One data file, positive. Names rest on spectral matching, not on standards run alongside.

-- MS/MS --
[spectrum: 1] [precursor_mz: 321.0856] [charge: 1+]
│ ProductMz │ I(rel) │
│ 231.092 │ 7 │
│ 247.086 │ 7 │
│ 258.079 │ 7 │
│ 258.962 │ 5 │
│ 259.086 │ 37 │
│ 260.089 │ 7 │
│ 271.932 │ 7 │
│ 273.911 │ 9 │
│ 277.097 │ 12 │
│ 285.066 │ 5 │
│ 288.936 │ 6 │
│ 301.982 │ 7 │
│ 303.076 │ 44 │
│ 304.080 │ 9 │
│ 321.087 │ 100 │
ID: C18H13N2O4+; most likely C18H12N2O4 as [M+H]+. No structure assigned. Estimated probability 0.95. RT 5.7 min.
Fragment ions: 231.092: C16H11N2+ (loss of C2H2O4) | 247.086: C16H11N2O+ (loss of C2H2O3) | 259.086: C17H11N2O+ (loss of CH2O3) | 277.097: C17H13N2O2+ (loss of CO2) | 303.076: C18H11N2O3+ (loss of H2O) | 321.087: C18H13N2O4+ precursor

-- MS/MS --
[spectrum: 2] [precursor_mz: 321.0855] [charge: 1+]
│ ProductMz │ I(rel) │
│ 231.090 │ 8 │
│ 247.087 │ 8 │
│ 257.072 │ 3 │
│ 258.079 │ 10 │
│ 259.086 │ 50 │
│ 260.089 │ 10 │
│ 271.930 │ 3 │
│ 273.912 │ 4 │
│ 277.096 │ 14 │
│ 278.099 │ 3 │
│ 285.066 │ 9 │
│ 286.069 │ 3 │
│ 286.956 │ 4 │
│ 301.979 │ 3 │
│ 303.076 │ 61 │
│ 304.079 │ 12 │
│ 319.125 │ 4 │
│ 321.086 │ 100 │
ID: C18H13N2O4+; most likely C18H12N2O4 as [M+H]+. No structure assigned. Estimated probability 0.95. RT 5.8 min.
Fragment ions: 231.090: C16H11N2+ (loss of C2H2O4) | 247.087: C16H11N2O+ (loss of C2H2O3) | 257.072: C17H9N2O+ (loss of CH2O2 + H2O) | 259.086: C17H11N2O+ (loss of CH2O3) | 277.096: C17H13N2O2+ (loss of CO2) | 303.076: C18H11N2O3+ (loss of H2O) | 321.086: C18H13N2O4+ precursor

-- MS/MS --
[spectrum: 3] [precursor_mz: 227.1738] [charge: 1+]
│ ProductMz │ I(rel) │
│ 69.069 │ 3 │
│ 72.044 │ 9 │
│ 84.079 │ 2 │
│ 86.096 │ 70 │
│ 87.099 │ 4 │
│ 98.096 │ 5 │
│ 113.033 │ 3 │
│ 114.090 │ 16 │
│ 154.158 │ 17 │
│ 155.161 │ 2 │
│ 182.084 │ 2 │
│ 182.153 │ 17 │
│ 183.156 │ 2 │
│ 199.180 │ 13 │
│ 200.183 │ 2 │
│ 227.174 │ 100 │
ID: The ion is C12H23N2O2+. Estimated probability 1.00. RT 5.8 min.
Fragment ions: 69.069: C5H9+ | 72.044: C3H6NO+ | 86.096: C5H12N+ | 98.096: C6H12N+ | 113.033: C4H5N2O2+ | 114.090: C6H12NO+ | 154.158: C10H20N+ (loss of C2H3NO2) | 182.153: C11H20NO+ (loss of CH3NO) | 199.180: C11H23N2O+ (loss of CO) | 227.174: C12H23N2O2+ precursor

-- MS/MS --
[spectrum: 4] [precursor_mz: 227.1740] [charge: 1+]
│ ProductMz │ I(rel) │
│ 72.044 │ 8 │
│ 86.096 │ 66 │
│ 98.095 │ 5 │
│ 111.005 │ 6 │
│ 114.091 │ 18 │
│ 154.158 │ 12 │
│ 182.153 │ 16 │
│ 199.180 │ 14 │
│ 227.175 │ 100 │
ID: The ion is C12H23N2O2+. Estimated probability 0.92. RT 5.9 min.
Fragment ions: 72.044: C3H6NO+ | 86.096: C5H12N+ | 98.095: C6H12N+ | 114.091: C6H12NO+ | 154.158: C10H20N+ (loss of C2H3NO2) | 182.153: C11H20NO+ (loss of CH3NO) | 199.180: C11H23N2O+ (loss of CO) | 227.175: C12H23N2O2+ precursor

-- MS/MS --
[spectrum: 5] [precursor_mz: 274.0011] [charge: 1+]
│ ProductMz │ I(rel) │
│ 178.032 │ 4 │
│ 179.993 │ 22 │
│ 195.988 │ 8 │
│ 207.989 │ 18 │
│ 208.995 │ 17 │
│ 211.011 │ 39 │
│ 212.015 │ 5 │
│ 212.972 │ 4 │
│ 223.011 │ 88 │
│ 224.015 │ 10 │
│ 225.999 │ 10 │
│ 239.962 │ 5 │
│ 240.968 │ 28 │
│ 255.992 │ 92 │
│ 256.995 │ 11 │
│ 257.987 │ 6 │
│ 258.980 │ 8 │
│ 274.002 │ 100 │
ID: C10H12NO2S3+; most likely C10H11NO2S3 as [M+H]+. No structure assigned. Estimated probability 0.91. RT 6.1 min.
Fragment ions: 178.032: C9H8NOS+ (loss of CH4OS2) | 179.993: C8H6NS2+ (loss of C2H6O2S) | 195.988: C8H6NOS2+ (loss of C2H6OS) | 225.999: C9H8NO2S2+ (loss of CH4S) | 239.962: C9H6NOS3+ (loss of CH6O) | 255.992: C10H10NOS3+ (loss of H2O) | 274.002: C10H12NO2S3+ precursor

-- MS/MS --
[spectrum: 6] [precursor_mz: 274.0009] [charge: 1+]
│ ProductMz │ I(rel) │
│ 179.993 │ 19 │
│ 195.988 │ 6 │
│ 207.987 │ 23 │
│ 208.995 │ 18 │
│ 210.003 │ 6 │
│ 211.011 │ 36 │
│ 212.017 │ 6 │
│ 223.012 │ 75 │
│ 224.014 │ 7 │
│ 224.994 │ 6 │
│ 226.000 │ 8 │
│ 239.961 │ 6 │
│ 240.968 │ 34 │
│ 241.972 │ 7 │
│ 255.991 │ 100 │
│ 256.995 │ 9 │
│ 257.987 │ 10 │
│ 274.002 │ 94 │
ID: C10H12NO2S3+; most likely C10H11NO2S3 as [M+H]+. No structure assigned. Estimated probability 0.91. RT 6.2 min.
Fragment ions: 179.993: C8H6NS2+ (loss of C2H6O2S) | 195.988: C8H6NOS2+ (loss of C2H6OS) | 207.987: C9H6NOS2+ (loss of CH6OS) | 210.003: C9H8NOS2+ (loss of CH4OS) | 239.961: C9H6NOS3+ (loss of CH6O) | 255.991: C10H10NOS3+ (loss of H2O) | 274.002: C10H12NO2S3+ precursor

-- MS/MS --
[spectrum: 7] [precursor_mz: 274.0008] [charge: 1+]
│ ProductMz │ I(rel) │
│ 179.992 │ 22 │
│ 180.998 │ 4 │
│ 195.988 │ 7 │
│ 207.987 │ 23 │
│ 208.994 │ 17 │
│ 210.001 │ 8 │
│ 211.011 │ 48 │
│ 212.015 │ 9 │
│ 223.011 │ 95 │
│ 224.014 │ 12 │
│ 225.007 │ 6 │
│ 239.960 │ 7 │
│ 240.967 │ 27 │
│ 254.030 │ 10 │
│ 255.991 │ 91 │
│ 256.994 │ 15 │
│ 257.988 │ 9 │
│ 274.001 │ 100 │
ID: C10H12NO2S3+; most likely C10H11NO2S3 as [M+H]+. No structure assigned. Estimated probability 0.92. RT 6.4 min.
Fragment ions: 179.992: C8H6NS2+ (loss of C2H6O2S) | 195.988: C8H6NOS2+ (loss of C2H6OS) | 207.987: C9H6NOS2+ (loss of CH6OS) | 210.001: C9H8NOS2+ (loss of CH4OS) | 239.960: C9H6NOS3+ (loss of CH6O) | 255.991: C10H10NOS3+ (loss of H2O) | 274.001: C10H12NO2S3+ precursor

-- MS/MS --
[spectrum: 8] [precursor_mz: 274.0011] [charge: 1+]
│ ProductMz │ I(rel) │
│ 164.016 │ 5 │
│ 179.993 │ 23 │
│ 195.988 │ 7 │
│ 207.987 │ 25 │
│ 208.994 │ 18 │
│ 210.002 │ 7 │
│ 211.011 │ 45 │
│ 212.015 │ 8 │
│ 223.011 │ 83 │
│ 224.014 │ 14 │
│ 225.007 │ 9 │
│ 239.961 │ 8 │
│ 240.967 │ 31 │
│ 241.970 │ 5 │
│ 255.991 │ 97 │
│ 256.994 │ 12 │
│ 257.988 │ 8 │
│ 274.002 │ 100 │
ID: C10H12NO2S3+; most likely C10H11NO2S3 as [M+H]+. No structure assigned. Estimated probability 0.92. RT 6.4 min.
Fragment ions: 164.016: C8H6NOS+ | 179.993: C8H6NS2+ (loss of C2H6O2S) | 195.988: C8H6NOS2+ (loss of C2H6OS) | 207.987: C9H6NOS2+ (loss of CH6OS) | 210.002: C9H8NOS2+ (loss of CH4OS) | 239.961: C9H6NOS3+ (loss of CH6O) | 255.991: C10H10NOS3+ (loss of H2O) | 274.002: C10H12NO2S3+ precursor

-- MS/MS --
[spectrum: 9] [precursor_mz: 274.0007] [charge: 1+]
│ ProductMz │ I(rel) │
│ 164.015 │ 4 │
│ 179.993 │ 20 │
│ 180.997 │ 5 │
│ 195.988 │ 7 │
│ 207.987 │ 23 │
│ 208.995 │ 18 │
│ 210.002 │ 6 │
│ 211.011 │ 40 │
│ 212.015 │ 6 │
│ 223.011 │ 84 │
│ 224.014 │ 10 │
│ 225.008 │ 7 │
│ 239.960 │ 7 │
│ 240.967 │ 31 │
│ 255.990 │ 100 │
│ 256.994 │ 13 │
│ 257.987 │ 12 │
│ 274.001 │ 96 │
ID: C10H12NO2S3+; most likely C10H11NO2S3 as [M+H]+. No structure assigned. Estimated probability 0.92. RT 6.4 min.
Fragment ions: 179.993: C8H6NS2+ (loss of C2H6O2S) | 195.988: C8H6NOS2+ (loss of C2H6OS) | 207.987: C9H6NOS2+ (loss of CH6OS) | 210.002: C9H8NOS2+ (loss of CH4OS) | 239.960: C9H6NOS3+ (loss of CH6O) | 255.990: C10H10NOS3+ (loss of H2O) | 274.001: C10H12NO2S3+ precursor

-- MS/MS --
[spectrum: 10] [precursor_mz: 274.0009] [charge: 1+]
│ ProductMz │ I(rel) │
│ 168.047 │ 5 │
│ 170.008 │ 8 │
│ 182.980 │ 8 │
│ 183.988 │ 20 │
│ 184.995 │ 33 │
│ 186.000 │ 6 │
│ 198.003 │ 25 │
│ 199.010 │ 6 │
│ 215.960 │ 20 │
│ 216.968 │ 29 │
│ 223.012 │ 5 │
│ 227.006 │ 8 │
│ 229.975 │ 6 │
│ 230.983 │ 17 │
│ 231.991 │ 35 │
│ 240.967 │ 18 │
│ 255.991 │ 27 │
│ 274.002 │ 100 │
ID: [M+H]+, C10H11NO2S3, CSc1cc(O)c(SC)c2c1NC(=O)CS2, 7-hydroxy-5,8-bis(methylsulanyl)-4H-1,4-benzothiazin-3-one [level 2]. RT 6.6 min.
Fragment ions: 168.047: C8H10NOS+ | 170.008: C7H8NS2+ | 183.988: C7H6NOS2+ (loss of C3H6OS) | 198.003: C8H8NOS2+ (loss of C2H4OS) | 215.960: C7H6NOS3+ (loss of C3H6O) | 229.975: C8H8NOS3+ (loss of C2H4O) | 231.991: C8H10NOS3+ (loss of C2H2O) | 255.991: C10H10NOS3+ (loss of H2O) | 274.002: C10H12NO2S3+ precursor

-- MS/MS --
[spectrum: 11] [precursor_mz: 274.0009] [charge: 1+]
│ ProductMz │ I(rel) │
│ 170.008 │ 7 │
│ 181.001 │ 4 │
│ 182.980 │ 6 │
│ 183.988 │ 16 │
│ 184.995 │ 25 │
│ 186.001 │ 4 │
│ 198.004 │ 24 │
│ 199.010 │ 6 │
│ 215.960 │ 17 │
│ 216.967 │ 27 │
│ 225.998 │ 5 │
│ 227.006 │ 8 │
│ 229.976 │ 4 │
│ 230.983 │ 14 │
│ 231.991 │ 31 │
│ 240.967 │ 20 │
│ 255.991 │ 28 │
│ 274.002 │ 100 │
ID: Putatively 7-hydroxy-5,8-bis(methylsulanyl)-4H-1,4-benzothiazin-3-one (C10H11NO2S3, [M+H]+): CSc1cc(O)c(SC)c2c1NC(=O)CS2. RT 6.7 min.
Fragment ions: 170.008: C7H8NS2+ | 183.988: C7H6NOS2+ (loss of C3H6OS) | 198.004: C8H8NOS2+ (loss of C2H4OS) | 215.960: C7H6NOS3+ (loss of C3H6O) | 225.998: C9H8NO2S2+ (loss of CH4S) | 229.976: C8H8NOS3+ (loss of C2H4O) | 231.991: C8H10NOS3+ (loss of C2H2O) | 255.991: C10H10NOS3+ (loss of H2O) | 274.002: C10H12NO2S3+ precursor

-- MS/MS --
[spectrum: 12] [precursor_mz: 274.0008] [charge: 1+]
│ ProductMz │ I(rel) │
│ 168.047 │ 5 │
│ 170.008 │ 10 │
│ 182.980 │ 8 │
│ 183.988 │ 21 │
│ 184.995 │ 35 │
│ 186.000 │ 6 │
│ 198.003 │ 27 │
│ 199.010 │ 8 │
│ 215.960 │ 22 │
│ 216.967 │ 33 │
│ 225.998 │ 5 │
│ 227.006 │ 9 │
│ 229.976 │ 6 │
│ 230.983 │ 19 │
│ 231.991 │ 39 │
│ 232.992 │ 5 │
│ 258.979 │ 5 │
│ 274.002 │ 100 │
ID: The ion is C10H12NO2S3+. Likely class: Benzothiazines. Estimated probability 1.00. RT 6.8 min.
Fragment ions: 168.047: C8H10NOS+ | 170.008: C7H8NS2+ | 183.988: C7H6NOS2+ (loss of C3H6OS) | 198.003: C8H8NOS2+ (loss of C2H4OS) | 215.960: C7H6NOS3+ (loss of C3H6O) | 225.998: C9H8NO2S2+ (loss of CH4S) | 229.976: C8H8NOS3+ (loss of C2H4O) | 231.991: C8H10NOS3+ (loss of C2H2O) | 274.002: C10H12NO2S3+ precursor

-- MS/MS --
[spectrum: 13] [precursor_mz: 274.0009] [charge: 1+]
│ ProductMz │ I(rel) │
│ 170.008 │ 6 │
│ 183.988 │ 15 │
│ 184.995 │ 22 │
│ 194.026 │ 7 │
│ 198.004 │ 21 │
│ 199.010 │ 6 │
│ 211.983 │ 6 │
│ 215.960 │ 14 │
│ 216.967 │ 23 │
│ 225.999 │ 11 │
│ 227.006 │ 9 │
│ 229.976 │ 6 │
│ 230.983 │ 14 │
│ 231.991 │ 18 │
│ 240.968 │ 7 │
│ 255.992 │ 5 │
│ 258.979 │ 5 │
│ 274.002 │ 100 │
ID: [M+H]+ of C10H11NO2S3. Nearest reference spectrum 7-hydroxy-5,8-bis(methylsulanyl)-4H-1,4-benzothiazin-3-one, Oc1cc(SC)c2c(c1SC)SCC(=O)N2; the fit is partial, so an isomer is as likely. (Benzothiazines). RT 6.9 min.
Fragment ions: 170.008: C7H8NS2+ | 183.988: C7H6NOS2+ (loss of C3H6OS) | 194.026: C9H8NO2S+ (loss of CH4S2) | 198.004: C8H8NOS2+ (loss of C2H4OS) | 211.983: C8H6NO2S2+ (loss of C2H6S) | 215.960: C7H6NOS3+ (loss of C3H6O) | 225.999: C9H8NO2S2+ (loss of CH4S) | 229.976: C8H8NOS3+ (loss of C2H4O) | 231.991: C8H10NOS3+ (loss of C2H2O) | 255.992: C10H10NOS3+ (loss of H2O) | 274.002: C10H12NO2S3+ precursor

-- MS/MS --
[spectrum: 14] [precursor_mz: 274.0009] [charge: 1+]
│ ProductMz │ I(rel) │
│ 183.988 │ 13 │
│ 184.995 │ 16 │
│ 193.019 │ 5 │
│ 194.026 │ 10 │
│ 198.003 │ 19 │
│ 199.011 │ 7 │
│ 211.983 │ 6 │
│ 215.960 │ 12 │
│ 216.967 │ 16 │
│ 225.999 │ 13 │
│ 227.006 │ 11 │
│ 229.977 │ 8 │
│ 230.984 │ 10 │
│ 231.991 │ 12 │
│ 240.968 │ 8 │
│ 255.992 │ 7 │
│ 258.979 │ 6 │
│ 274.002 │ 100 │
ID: Level 3: C10H11NO2S3 | [M+H]+ | 7-hydroxy-5,8-bis(methylsulanyl)-4H-1,4-benzothiazin-3-one or isomer | C1Sc2c(c(SC)cc(O)c2SC)NC1=O. Compound class: Organoheterocyclic compounds > Benzothiazines. RT 6.9 min.
Fragment ions: 183.988: C7H6NOS2+ (loss of C3H6OS) | 194.026: C9H8NO2S+ (loss of CH4S2) | 198.003: C8H8NOS2+ (loss of C2H4OS) | 211.983: C8H6NO2S2+ (loss of C2H6S) | 215.960: C7H6NOS3+ (loss of C3H6O) | 225.999: C9H8NO2S2+ (loss of CH4S) | 229.977: C8H8NOS3+ (loss of C2H4O) | 231.991: C8H10NOS3+ (loss of C2H2O) | 255.992: C10H10NOS3+ (loss of H2O) | 274.002: C10H12NO2S3+ precursor

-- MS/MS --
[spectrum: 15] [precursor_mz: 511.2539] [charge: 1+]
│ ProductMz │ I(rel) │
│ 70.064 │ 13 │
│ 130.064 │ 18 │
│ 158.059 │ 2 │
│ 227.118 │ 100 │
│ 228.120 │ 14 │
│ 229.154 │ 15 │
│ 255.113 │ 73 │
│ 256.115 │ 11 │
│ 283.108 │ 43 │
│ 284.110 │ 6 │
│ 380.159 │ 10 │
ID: C27H35N4O6+; most likely C27H34N4O6 as [M+H]+. No structure assigned. Estimated probability 0.97. RT 7.0 min.
Fragment ions: 70.064: C4H8N+ | 130.064: C9H8N+ | 227.118: C14H15N2O+ | 229.154: C11H21N2O3+ | 283.108: C16H15N2O3+

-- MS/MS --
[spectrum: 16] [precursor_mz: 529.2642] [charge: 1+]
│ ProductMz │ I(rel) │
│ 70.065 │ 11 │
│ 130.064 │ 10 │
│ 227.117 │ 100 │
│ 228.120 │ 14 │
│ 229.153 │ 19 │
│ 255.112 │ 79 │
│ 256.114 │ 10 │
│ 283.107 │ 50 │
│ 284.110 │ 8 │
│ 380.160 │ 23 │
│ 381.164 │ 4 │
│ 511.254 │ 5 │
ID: The ion is C27H37N4O7+. Another ion of the same compound would help confirm this. Estimated probability 0.94. RT 7.1 min.
Fragment ions: 70.065: C4H8N+ | 130.064: C9H8N+ | 227.117: C14H15N2O+ | 229.153: C11H21N2O3+ | 255.112: C15H15N2O2+ | 283.107: C16H15N2O3+ | 511.254: C27H35N4O6+ (loss of H2O)

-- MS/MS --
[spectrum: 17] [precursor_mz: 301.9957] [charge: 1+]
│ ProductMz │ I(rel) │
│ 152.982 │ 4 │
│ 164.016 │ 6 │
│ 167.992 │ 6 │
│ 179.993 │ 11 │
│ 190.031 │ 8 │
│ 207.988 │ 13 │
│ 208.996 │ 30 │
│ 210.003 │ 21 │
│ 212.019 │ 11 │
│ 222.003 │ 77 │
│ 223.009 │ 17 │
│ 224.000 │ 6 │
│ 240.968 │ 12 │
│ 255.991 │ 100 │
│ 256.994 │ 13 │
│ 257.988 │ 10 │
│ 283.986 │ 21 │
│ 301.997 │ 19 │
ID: C11H12NO3S3+; most likely C11H11NO3S3 as [M+H]+. No structure assigned. Estimated probability 0.98. RT 7.2 min.
Fragment ions: 152.982: C7H5S2+ | 164.016: C8H6NOS+ | 167.992: C7H6NS2+ | 179.993: C8H6NS2+ | 190.031: C10H8NOS+ | 207.988: C9H6NOS2+ (loss of C2H6O2S) | 210.003: C9H8NOS2+ (loss of C2H4O2S) | 212.019: C9H10NOS2+ (loss of C2H2O2S) | 222.003: C10H8NOS2+ (loss of CH4O2S) | 255.991: C10H10NOS3+ (loss of CH2O2) | 283.986: C11H10NO2S3+ (loss of H2O) | 301.997: C11H12NO3S3+ precursor

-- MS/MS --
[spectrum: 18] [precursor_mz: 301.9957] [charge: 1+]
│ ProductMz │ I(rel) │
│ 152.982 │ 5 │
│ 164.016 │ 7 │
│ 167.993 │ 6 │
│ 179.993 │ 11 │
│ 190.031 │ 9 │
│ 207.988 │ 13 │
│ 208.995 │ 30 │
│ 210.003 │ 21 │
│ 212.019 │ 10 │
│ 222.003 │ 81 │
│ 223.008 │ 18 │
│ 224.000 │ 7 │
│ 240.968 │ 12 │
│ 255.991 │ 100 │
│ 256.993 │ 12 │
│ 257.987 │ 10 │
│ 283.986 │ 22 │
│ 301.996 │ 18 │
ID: C11H12NO3S3+; most likely C11H11NO3S3 as [M+H]+. No structure assigned. Estimated probability 0.98. RT 7.2 min.
Fragment ions: 152.982: C7H5S2+ | 164.016: C8H6NOS+ | 167.993: C7H6NS2+ | 179.993: C8H6NS2+ | 190.031: C10H8NOS+ | 207.988: C9H6NOS2+ (loss of C2H6O2S) | 210.003: C9H8NOS2+ (loss of C2H4O2S) | 212.019: C9H10NOS2+ (loss of C2H2O2S) | 222.003: C10H8NOS2+ (loss of CH4O2S) | 255.991: C10H10NOS3+ (loss of CH2O2) | 283.986: C11H10NO2S3+ (loss of H2O) | 301.996: C11H12NO3S3+ precursor

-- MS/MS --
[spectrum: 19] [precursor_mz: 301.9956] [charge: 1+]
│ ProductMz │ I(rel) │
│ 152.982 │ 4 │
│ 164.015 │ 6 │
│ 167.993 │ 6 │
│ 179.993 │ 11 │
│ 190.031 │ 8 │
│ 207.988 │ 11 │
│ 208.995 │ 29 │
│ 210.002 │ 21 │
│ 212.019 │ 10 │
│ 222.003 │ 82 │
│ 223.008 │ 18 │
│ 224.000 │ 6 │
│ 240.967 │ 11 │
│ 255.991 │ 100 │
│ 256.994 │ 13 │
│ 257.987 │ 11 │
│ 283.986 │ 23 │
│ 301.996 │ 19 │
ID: C11H12NO3S3+; most likely C11H11NO3S3 as [M+H]+. No structure assigned. Estimated probability 0.98. RT 7.2 min.
Fragment ions: 152.982: C7H5S2+ | 164.015: C8H6NOS+ | 167.993: C7H6NS2+ | 179.993: C8H6NS2+ | 190.031: C10H8NOS+ | 207.988: C9H6NOS2+ (loss of C2H6O2S) | 210.002: C9H8NOS2+ (loss of C2H4O2S) | 212.019: C9H10NOS2+ (loss of C2H2O2S) | 222.003: C10H8NOS2+ (loss of CH4O2S) | 255.991: C10H10NOS3+ (loss of CH2O2) | 283.986: C11H10NO2S3+ (loss of H2O) | 301.996: C11H12NO3S3+ precursor

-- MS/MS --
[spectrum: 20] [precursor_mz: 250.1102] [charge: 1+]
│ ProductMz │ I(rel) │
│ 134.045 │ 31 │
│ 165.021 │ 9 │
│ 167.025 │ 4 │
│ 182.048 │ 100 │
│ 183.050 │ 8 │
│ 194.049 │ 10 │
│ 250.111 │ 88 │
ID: C11H16N5S+; most likely C11H15N5S as [M+H]+. No structure assigned. Likely class: Imidazopyrimidines. Estimated probability 0.98. RT 7.2 min.
Fragment ions: 134.045: C5H4N5+ | 165.021: C6H5N4S+ (loss of C5H11N) | 182.048: C6H8N5S+ (loss of C5H8) | 194.049: C7H8N5S+ (loss of C4H8) | 250.111: C11H16N5S+ precursor
Chance of each structure for C11H15N5S [M+H]+: N-(3-methylbut-2-enyl)-2-methylsulfanyl-7H-purin-6-amine, CSc1nc(NCC=C(C)C)c2[nH]cnc2n1 (0.34) | none of these (0.66)

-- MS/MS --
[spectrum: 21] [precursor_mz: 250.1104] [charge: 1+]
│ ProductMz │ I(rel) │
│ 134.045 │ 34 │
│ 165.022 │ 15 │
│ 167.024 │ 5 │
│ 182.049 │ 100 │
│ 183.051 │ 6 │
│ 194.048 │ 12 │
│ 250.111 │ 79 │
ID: C11H16N5S+; most likely C11H15N5S as [M+H]+. No structure assigned. Likely class: Imidazopyrimidines. Estimated probability 0.98. RT 7.2 min.
Fragment ions: 134.045: C5H4N5+ | 165.022: C6H5N4S+ (loss of C5H11N) | 182.049: C6H8N5S+ (loss of C5H8) | 194.048: C7H8N5S+ (loss of C4H8) | 250.111: C11H16N5S+ precursor
Chance of each structure for C11H15N5S [M+H]+: N-(3-methylbut-2-enyl)-2-methylsulfanyl-7H-purin-6-amine, CSc1nc(NCC=C(C)C)c2[nH]cnc2n1 (0.34) | none of these (0.66)

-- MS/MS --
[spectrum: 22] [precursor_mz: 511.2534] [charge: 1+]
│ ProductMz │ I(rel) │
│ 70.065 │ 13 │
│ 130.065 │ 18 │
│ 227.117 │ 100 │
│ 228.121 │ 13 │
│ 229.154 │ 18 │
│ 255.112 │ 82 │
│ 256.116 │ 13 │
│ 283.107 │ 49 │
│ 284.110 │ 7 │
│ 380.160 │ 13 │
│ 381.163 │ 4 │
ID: C27H35N4O6+; most likely C27H34N4O6 as [M+H]+. No structure assigned. Estimated probability 0.97. RT 7.3 min.
Fragment ions: 70.065: C4H8N+ | 130.065: C9H8N+ | 227.117: C14H15N2O+ | 229.154: C11H21N2O3+ | 255.112: C15H15N2O2+ | 283.107: C16H15N2O3+

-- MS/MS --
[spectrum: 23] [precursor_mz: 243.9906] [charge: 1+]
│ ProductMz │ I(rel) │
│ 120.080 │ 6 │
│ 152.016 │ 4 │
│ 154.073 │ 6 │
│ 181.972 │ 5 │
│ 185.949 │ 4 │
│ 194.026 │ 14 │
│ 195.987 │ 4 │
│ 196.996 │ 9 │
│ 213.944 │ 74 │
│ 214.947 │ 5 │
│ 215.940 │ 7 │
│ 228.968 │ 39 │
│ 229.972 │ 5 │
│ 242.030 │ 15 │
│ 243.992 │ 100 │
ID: C9H10NOS3+; most likely C9H9NOS3 as [M+H]+. No structure assigned. Estimated probability 0.97. RT 7.4 min.
Fragment ions: 120.080: C8H10N+ | 152.016: C7H6NOS+ (loss of C2H4S2) | 181.972: C7H4NOS2+ (loss of C2H6S) | 185.949: C6H4NS3+ (loss of C3H6O) | 195.987: C8H6NOS2+ (loss of CH4S) | 213.944: C7H4NOS3+ (loss of C2H6) | 243.992: C9H10NOS3+ precursor
Chance of each structure for C9H9NOS3 [M+H]+: CSc1nc2ccc(O)c(SC)c2s1 (in silico) (0.08) | CSc1cc(O)c2nc(SC)sc2c1 (in silico) (0.05) | CSc1nc2c(SC)cc(O)cc2s1 (in silico) (0.03) | none of these (0.84)

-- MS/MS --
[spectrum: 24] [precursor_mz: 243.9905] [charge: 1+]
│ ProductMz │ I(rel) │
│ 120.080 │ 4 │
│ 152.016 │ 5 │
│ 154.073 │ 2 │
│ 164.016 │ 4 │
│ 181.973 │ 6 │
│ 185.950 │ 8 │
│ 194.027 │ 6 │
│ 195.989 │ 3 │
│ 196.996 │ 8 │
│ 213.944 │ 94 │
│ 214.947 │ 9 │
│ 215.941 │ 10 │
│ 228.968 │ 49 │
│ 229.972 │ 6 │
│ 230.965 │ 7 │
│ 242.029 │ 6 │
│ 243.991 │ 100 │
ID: C9H10NOS3+; most likely C9H9NOS3 as [M+H]+. No structure assigned. Estimated probability 0.99. RT 7.4 min.
Fragment ions: 120.080: C8H10N+ | 152.016: C7H6NOS+ (loss of C2H4S2) | 181.973: C7H4NOS2+ (loss of C2H6S) | 185.950: C6H4NS3+ (loss of C3H6O) | 213.944: C7H4NOS3+ (loss of C2H6) | 243.991: C9H10NOS3+ precursor
Chance of each structure for C9H9NOS3 [M+H]+: CSc1nc2ccc(O)c(SC)c2s1 (in silico) (0.08) | CSc1cc(O)c2nc(SC)sc2c1 (in silico) (0.05) | CSc1nc2c(SC)cc(O)cc2s1 (in silico) (0.03) | none of these (0.84)

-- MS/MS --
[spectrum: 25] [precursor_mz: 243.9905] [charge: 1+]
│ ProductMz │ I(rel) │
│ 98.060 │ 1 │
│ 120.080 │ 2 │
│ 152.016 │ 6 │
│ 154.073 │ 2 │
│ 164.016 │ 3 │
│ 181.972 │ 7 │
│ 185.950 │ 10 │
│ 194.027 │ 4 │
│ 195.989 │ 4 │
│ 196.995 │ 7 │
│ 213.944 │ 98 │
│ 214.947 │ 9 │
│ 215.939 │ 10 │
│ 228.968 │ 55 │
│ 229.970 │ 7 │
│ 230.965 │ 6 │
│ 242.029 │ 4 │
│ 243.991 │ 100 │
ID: C9H10NOS3+; most likely C9H9NOS3 as [M+H]+. No structure assigned. Estimated probability 0.99. RT 7.4 min.
Fragment ions: 152.016: C7H6NOS+ (loss of C2H4S2) | 181.972: C7H4NOS2+ (loss of C2H6S) | 185.950: C6H4NS3+ (loss of C3H6O) | 213.944: C7H4NOS3+ (loss of C2H6) | 243.991: C9H10NOS3+ precursor
Chance of each structure for C9H9NOS3 [M+H]+: CSc1nc2ccc(O)c(SC)c2s1 (in silico) (0.08) | CSc1cc(O)c2nc(SC)sc2c1 (in silico) (0.05) | CSc1nc2c(SC)cc(O)cc2s1 (in silico) (0.03) | none of these (0.84)

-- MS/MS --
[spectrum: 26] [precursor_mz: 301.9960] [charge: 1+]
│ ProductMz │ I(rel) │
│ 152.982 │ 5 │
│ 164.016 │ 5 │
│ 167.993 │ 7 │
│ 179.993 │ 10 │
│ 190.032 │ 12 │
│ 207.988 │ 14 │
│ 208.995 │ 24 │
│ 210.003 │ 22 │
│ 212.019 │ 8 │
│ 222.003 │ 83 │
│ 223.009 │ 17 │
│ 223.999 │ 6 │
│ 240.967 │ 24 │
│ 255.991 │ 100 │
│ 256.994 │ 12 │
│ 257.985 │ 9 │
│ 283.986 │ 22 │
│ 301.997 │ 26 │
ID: C11H12NO3S3+; most likely C11H11NO3S3 as [M+H]+. No structure assigned. Estimated probability 0.98. RT 7.4 min.
Fragment ions: 152.982: C7H5S2+ | 164.016: C8H6NOS+ | 167.993: C7H6NS2+ | 179.993: C8H6NS2+ | 190.032: C10H8NOS+ | 210.003: C9H8NOS2+ (loss of C2H4O2S) | 212.019: C9H10NOS2+ (loss of C2H2O2S) | 222.003: C10H8NOS2+ (loss of CH4O2S) | 255.991: C10H10NOS3+ (loss of CH2O2) | 283.986: C11H10NO2S3+ (loss of H2O) | 301.997: C11H12NO3S3+ precursor

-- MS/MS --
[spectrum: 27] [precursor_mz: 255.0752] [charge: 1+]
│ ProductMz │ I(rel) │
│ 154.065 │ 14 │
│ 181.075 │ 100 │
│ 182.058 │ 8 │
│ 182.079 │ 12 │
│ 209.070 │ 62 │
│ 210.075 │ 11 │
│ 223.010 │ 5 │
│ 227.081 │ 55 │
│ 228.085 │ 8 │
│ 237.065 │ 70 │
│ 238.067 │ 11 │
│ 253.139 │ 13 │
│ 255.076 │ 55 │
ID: C14H11N2O3+; most likely C14H10N2O3 as [M+H]+. No structure assigned. Estimated probability 0.97. RT 7.4 min.
Fragment ions: 154.065: C11H8N+ | 181.075: C12H9N2+ (loss of C2H2O3) | 182.058: C12H8NO+ (loss of C2H3NO2) | 209.070: C13H9N2O+ (loss of CH2O2) | 227.081: C13H11N2O2+ (loss of CO) | 237.065: C14H9N2O2+ (loss of H2O) | 255.076: C14H11N2O3+ precursor
Chance of each structure for C14H10N2O3 [M+H]+: 9H-Pyrido(3,4-b)indole-3-carboxylic acid, 1-acetyl-, CC(=O)c1nc(C(=O)O)cc2c1[nH]c1ccccc12 (0.15) | O=C(O)c1cc2c([nH]c3ccccc32)c(C=CO)n1 (in silico) (0.10) | none of these (0.75)

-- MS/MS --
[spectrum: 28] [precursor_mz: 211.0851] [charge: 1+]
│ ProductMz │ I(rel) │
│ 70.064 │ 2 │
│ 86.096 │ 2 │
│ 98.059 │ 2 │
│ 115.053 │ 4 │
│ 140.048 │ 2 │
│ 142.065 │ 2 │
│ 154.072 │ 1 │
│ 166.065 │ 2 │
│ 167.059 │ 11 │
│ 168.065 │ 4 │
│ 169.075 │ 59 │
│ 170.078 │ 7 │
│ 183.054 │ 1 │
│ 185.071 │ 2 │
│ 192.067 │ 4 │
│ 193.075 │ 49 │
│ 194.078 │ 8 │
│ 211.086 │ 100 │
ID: Putatively 1-acetyl beta carboline (C13H10N2O, [M+H]+): O=C(C)c1nccc2c1[nH]c1ccccc12. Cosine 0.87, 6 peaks. RT 7.6 min.
Fragment ions: 166.065: C12H8N+ (loss of CH3NO) | 167.059: C11H7N2+ (loss of C2H4O) | 169.075: C11H9N2+ (loss of C2H2O) | 185.071: C11H9N2O+ (loss of C2H2) | 193.075: C13H9N2+ (loss of H2O) | 211.086: C13H11N2O+ precursor

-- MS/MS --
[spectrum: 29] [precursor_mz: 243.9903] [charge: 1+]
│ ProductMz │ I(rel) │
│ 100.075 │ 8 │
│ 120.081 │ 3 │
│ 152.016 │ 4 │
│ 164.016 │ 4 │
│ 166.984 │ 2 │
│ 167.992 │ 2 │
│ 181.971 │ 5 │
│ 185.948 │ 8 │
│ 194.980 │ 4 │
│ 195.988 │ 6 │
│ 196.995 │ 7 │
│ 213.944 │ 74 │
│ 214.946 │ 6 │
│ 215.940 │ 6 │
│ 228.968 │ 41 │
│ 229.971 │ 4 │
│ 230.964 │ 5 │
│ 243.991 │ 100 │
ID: C9H10NOS3+; most likely C9H9NOS3 as [M+H]+. No structure assigned. Estimated probability 0.99. RT 7.6 min.
Fragment ions: 152.016: C7H6NOS+ (loss of C2H4S2) | 164.016: C8H6NOS+ (loss of CH4S2) | 181.971: C7H4NOS2+ (loss of C2H6S) | 185.948: C6H4NS3+ (loss of C3H6O) | 195.988: C8H6NOS2+ (loss of CH4S) | 213.944: C7H4NOS3+ (loss of C2H6) | 243.991: C9H10NOS3+ precursor
Chance of each structure for C9H9NOS3 [M+H]+: CSc1nc2ccc(O)c(SC)c2s1 (in silico) (0.08) | CSc1cc(O)c2nc(SC)sc2c1 (in silico) (0.05) | CSc1nc2c(SC)cc(O)cc2s1 (in silico) (0.03) | none of these (0.84)

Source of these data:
Species: Burkholderia
MS platform: impact
This injection: medium: LB; strain: Burkholderia cenocepacia J2315; time: 48 h; extract: ethyl acetate
Title: Burkholderia trimethoprim LB
